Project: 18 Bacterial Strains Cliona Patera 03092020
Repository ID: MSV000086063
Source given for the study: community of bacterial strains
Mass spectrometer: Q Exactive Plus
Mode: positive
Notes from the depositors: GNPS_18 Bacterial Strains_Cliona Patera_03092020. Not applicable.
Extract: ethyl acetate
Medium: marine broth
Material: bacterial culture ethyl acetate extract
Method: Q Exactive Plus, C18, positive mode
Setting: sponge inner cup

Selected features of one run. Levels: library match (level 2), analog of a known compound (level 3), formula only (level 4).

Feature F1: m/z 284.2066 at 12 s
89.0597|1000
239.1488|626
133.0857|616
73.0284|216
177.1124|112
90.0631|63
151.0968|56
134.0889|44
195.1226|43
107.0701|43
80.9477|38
Fragments: 239.1488 C10H23O6+, 133.0857 C6H13O3+, 89.0597 C4H9O2+, 73.0284 C3H5O2+. C12H30NO6+; most likely C12H26O6 as [M+NH4]+. No structure assigned. Class: Organooxygen compounds. Confidence 0.92.
Ranked candidates for C12H26O6 [M+NH4]+: 3,6,9,12,15-Pentaoxaheptadecan-1-ol, CCOCCOCCOCCOCCOCCO, p=34%; something else, p=66%

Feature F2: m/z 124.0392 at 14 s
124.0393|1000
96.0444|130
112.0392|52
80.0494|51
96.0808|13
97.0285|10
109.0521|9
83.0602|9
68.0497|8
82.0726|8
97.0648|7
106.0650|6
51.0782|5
Fragments: 96.0444 C5H6NO+, 80.0494 C5H6N+. Composition C6H6NO2+; not identified further. Confidence 1.00.

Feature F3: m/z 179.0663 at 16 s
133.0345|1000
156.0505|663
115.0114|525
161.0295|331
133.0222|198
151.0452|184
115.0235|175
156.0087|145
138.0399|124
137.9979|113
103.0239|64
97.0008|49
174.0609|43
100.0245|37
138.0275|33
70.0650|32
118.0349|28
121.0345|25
Unassigned.

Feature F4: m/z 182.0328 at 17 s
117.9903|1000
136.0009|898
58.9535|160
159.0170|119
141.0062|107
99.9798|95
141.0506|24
Unassigned.

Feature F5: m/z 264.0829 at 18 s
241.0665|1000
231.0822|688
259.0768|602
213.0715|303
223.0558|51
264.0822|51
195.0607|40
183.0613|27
No annotation.

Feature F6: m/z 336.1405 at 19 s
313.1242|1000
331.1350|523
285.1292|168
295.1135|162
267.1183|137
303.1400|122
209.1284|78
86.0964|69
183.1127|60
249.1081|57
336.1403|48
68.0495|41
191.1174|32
Unknown.

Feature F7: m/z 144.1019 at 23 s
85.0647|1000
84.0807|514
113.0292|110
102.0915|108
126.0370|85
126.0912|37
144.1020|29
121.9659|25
Fragment formulas: 85.0647 C5H9O+, 84.0807 C5H10N+. Composition C7H14NO2+; not identified further. Confidence 1.00.

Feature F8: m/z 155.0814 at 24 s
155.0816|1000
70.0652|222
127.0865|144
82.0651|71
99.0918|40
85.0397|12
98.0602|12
Assigned ions: 127.0865 C6H11N2O+, 99.0918 C5H11N2+, 82.0651 C5H8N+, 70.0652 C4H8N+. Composition C7H11N2O2+; not identified further. Class: Carboxylic acids and derivatives. Confidence 1.00.

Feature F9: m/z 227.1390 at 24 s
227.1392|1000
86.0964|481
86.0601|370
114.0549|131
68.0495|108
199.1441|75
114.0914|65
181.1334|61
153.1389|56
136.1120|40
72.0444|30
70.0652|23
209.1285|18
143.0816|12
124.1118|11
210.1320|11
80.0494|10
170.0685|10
Peaks explained: 114.0549 C5H8NO2+, 86.0964 C5H12N+, 86.0601 C4H8NO+. Level 2: cyclo(L-Leu-L-4-Hyp) | C11H18N2O3 | [M+H]+ | CC(C)CC1NC(=O)C2CC(O)CN2C1=O Regioisomers cannot be ruled out by MS2. (Organic acids and derivatives > Carboxylic acids and derivatives)

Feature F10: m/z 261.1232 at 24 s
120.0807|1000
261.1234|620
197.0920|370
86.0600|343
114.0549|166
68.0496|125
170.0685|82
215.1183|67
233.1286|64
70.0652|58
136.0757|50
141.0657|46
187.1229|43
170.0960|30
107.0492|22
Marker ions: 120.0807 phenylalanine immonium. [M+H]+ of C14H16N2O3. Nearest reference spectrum cyclo(Phe-4-Hyp), O=C1NC(Cc2ccccc2)C(=O)N2CC(O)CC12; the fit is partial, so an isomer is as likely. Could also be cyclo(-L-Phe-D-6-Hyp) (O=C1C(Cc2ccccc2)NC(=O)C2(O)CCCN12). Belongs to Organic acids and derivatives > Carboxylic acids and derivatives.

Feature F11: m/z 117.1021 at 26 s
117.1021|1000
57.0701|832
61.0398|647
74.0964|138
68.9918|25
Main product ions: 74.0964 C4H12N+, 57.0701 C4H9+. C5H13N2O+; most likely C5H12N2O as [M+H]+. No structure assigned. Confidence 0.99.
Ranked candidates for C5H12N2O [M+H]+: 2-methylpropylurea, CC(C)CNC(N)=O, p=17%; something else, p=83%

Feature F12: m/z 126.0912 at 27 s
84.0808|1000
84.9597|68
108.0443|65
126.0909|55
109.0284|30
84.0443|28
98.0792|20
Composition C7H12NO+; not identified further. Possibly formed in the source. Confidence 1.00.

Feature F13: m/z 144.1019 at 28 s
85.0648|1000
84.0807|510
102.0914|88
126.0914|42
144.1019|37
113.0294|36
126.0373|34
Fragments: 126.0914 C7H12NO+, 102.0914 C5H12NO+, 85.0648 C5H9O+, 84.0807 C5H10N+. Composition C7H14NO2+; not identified further. Possibly formed in the source. Confidence 1.00.

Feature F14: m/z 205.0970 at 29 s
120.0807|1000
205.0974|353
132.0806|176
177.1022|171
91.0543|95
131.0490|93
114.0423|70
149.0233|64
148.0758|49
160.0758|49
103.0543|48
Fragment formulas: 177.1022 C10H13N2O+, 132.0806 C9H10N+, 120.0807 C8H10N+, 91.0543 C7H7+. Composition C11H13N2O2+; not identified further. Class: Carboxylic acids and derivatives. Confidence 1.00.

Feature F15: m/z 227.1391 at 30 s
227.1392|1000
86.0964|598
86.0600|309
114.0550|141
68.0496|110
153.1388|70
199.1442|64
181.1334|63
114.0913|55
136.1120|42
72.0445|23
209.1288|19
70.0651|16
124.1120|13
Assigned ions: 199.1442 C10H19N2O2+, 153.1388 C9H17N2+, 114.0550 C5H8NO2+, 86.0964 C5H12N+, 86.0600 C4H8NO+, 68.0496 C4H6N+. Level 2: cyclo(L-Leu-L-4-Hyp) | C11H18N2O3 | [M+H]+ | CC(C)CC1NC(=O)C2CC(O)CN2C1=O Regioisomers cannot be ruled out by MS2. Compound class: Organic acids and derivatives > Carboxylic acids and derivatives.

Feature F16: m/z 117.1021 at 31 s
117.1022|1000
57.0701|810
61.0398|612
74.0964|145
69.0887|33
Main product ions: 74.0964 C4H12N+, 57.0701 C4H9+. C5H13N2O+; most likely C5H12N2O as [M+H]+. No structure assigned. Confidence 0.98.
Ranked candidates for C5H12N2O [M+H]+: 2-methylpropylurea, CC(C)CNC(N)=O, p=17%; something else, p=83%

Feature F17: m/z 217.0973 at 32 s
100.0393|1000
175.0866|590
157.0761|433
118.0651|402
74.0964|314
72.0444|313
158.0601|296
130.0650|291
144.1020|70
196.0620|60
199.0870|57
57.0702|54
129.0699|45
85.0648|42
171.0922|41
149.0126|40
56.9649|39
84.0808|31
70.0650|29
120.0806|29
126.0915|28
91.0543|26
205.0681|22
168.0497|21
Unassigned.

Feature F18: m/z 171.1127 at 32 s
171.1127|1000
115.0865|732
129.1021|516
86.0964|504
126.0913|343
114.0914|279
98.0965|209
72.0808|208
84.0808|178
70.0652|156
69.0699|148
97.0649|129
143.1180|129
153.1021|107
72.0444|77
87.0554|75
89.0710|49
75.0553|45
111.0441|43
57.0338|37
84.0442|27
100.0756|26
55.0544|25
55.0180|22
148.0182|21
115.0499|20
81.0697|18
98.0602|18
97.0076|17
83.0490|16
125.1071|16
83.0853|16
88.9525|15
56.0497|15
Peaks explained: 129.1021 C6H13N2O+, 126.0913 C7H12NO+, 115.0865 C5H11N2O+, 86.0964 C5H12N+. Composition C8H15N2O2+; not identified further. Confidence 1.00.
